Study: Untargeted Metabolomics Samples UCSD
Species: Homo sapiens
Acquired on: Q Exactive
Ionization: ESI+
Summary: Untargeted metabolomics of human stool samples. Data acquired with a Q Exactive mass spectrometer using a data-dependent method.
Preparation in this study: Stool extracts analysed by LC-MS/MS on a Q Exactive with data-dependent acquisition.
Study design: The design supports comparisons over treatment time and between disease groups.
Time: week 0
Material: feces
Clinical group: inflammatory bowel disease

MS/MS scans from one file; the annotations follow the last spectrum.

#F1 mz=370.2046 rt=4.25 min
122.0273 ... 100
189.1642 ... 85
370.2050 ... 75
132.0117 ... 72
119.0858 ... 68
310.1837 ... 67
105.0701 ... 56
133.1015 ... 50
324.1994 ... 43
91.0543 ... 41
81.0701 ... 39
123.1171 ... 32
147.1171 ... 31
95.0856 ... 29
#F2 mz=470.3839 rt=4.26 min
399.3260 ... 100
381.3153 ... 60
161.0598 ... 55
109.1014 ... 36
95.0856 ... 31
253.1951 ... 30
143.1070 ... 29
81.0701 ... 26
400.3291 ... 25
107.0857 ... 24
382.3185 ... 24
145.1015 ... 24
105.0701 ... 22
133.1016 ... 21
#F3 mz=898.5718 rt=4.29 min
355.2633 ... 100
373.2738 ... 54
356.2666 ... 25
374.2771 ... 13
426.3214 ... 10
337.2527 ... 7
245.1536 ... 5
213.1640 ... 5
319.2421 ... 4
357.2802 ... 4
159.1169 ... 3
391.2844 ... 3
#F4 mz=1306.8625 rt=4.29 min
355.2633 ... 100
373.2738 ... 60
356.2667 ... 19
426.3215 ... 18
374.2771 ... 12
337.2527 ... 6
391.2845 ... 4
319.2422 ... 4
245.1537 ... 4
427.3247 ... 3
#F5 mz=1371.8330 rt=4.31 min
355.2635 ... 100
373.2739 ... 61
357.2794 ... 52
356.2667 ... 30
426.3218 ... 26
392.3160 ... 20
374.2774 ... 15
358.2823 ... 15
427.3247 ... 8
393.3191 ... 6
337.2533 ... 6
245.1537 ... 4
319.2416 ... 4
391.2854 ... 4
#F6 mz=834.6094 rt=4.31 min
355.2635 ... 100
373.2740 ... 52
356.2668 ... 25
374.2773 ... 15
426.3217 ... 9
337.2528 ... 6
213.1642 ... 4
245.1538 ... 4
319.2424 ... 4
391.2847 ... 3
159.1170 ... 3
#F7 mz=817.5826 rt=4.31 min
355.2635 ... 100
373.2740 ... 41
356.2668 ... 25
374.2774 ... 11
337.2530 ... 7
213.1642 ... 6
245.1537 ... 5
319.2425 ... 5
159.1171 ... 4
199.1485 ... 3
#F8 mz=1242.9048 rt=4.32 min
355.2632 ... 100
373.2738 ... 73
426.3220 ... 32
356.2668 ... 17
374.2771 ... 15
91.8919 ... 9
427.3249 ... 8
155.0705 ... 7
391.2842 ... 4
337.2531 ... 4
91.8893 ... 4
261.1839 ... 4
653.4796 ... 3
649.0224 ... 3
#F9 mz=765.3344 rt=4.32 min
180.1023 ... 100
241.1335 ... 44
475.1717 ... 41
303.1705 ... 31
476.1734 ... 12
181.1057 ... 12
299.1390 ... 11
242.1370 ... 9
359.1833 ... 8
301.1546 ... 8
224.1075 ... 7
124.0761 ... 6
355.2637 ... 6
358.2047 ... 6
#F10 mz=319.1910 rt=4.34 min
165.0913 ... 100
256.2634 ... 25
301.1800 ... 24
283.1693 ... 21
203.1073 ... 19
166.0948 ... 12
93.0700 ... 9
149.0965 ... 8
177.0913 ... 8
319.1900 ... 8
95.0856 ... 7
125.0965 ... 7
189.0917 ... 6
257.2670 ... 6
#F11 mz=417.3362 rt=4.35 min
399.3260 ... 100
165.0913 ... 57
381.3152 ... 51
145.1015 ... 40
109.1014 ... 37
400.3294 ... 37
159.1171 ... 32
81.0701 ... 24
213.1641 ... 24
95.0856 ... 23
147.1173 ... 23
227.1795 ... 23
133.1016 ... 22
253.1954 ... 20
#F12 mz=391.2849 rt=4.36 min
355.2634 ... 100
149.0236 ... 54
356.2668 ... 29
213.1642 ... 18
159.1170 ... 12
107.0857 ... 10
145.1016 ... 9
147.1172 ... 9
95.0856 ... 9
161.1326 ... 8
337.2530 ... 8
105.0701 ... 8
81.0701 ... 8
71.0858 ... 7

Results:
F1 (370.2046): C19H32NO4S+; most likely C19H31NO4S as [M+H]+. No structure assigned. Likely class: Carboxylic acids and derivatives. (p = 0.93).
Annotated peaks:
  81.0701 = C6H9+
  91.0543 = C7H7+
  95.0856 = C7H11+
  105.0701 = C8H9+
  119.0858 = C9H11+
  122.0273 = C3H8NO2S+
  123.1171 = C9H15+
  132.0117 = C4H6NO2S+
  133.1015 = C10H13+
  147.1171 = C11H15+
  189.1642 = C14H21+
  310.1837 = C17H28NO2S+
  324.1994 = C18H30NO2S+
  370.2050 = C19H32NO4S+ precursor
F2 (470.3839): C27H52NO5+; most likely C27H48O5 as [M+NH4]+. No structure assigned. Likely class: Steroids and steroid derivatives. (p = 0.94).
Possible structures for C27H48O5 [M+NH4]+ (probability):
  5beta-Bufol, CC(CCCC(C)(O)CO)C1CCC2C3C(O)CC4CC(O)CCC4(C)C3CC(O)C12C, p=9%
  5alpha-cholestan-3beta,6alpha,8beta,15alpha,24S-triol, CC(C)C(O)CCC(C)C1CC(O)C2C1(C)CCC1C3(C)CCC(O)CC3C(O)CC12O, p=6%
  not listed, p=85%
Annotated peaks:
  81.0701 = C6H9+
  95.0856 = C7H11+
  105.0701 = C8H9+
  107.0857 = C8H11+
  109.1014 = C8H13+
  133.1016 = C10H13+
  143.1070 = C8H15O2+
  145.1015 = C11H13+
  161.0598 = C10H9O2+
  253.1951 = C19H25+
  381.3153 = C27H41O+
  399.3260 = C27H43O2+
F3 (898.5718): Unassigned.
F4 (1306.8625): No annotation.
F5 (1371.8330): No annotation.
F6 (834.6094): The ion is C48H84NO10+. (p = 0.95).
Annotated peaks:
  213.1642 = C16H21+
  245.1538 = C16H21O2+
  337.2528 = C24H33O+
  355.2635 = C24H35O2+
  373.2740 = C24H37O3+
  426.3217 = C24H44NO5+
F7 (817.5826): The ion is C48H81O10+. Likely class: Steroids and steroid derivatives.
Possible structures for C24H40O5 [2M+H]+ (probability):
  cholic acid, CC(CCC(=O)O)C1CCC2C3C(O)CC4CC(O)CCC4(C)C3CC(O)C12C, p=30%
  not listed, p=70%
Annotated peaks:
  159.1171 = C12H15+
  213.1642 = C16H21+
  245.1537 = C16H21O2+
  319.2425 = C24H31+
  337.2530 = C24H33O+
  355.2635 = C24H35O2+
  373.2740 = C24H37O3+
F8 (1242.9048): No confident match or formula.
F9 (765.3344): No annotation.
F10 (319.1910): The ion is C19H27O4+. (p = 1.00).
Annotated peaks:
  93.0700 = C7H9+
  95.0856 = C7H11+
  125.0965 = C8H13O+
  149.0965 = C10H13O+
  165.0913 = C10H13O2+
  177.0913 = C11H13O2+
  189.0917 = C12H13O2+
  203.1073 = C13H15O2+
  283.1693 = C19H23O2+
  301.1800 = C19H25O3+
  319.1900 = C19H27O4+ precursor
F11 (417.3362): The ion is C27H45O3+. Likely class: Steroids and steroid derivatives. (p = 1.00).
Annotated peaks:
  81.0701 = C6H9+
  95.0856 = C7H11+
  109.1014 = C8H13+
  133.1016 = C10H13+
  145.1015 = C11H13+
  147.1173 = C11H15+
  159.1171 = C12H15+
  165.0913 = C10H13O2+
  213.1641 = C16H21+
  227.1795 = C17H23+
  381.3152 = C27H41O+
  399.3260 = C27H43O2+
F12 (391.2849): The ion is C24H39O4+. Likely class: Steroids and steroid derivatives.
Annotated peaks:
  71.0858 = C5H11+
  81.0701 = C6H9+
  95.0856 = C7H11+
  105.0701 = C8H9+
  107.0857 = C8H11+
  145.1016 = C11H13+
  147.1172 = C11H15+
  149.0236 = C8H5O3+
  159.1170 = C12H15+
  161.1326 = C12H17+
  213.1642 = C16H21+
  337.2530 = C24H33O+
  355.2634 = C24H35O2+
